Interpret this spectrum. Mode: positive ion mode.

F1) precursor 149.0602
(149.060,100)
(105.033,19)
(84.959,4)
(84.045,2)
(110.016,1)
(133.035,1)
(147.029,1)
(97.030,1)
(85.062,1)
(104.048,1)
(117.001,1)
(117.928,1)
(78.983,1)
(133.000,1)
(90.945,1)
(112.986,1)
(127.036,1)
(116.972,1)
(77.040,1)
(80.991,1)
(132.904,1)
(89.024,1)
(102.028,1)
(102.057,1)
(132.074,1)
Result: Ion formula C9H9O2+; adduct and structure open. May be an in-source fragment. Confidence 0.96. Eluted at 38 s.
Fragment ions: 77.040 C6H5+ (C3H4O2 lost); 105.033 C7H5O+ (C2H4O lost); 149.060 C9H9O2+ (precursor)

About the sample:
Species: Homo sapiens
MS platform: maXis
Extract: 90% ethanol
Treatment: antibiotic use: <6 months
Material: stool
Clinical group: rotavirus vaccine non-responder
Cesarean delivery: No
Dataset: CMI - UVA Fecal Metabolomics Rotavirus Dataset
Tags: CMI, GNPS, Fecal, Metabolomics
MassIVE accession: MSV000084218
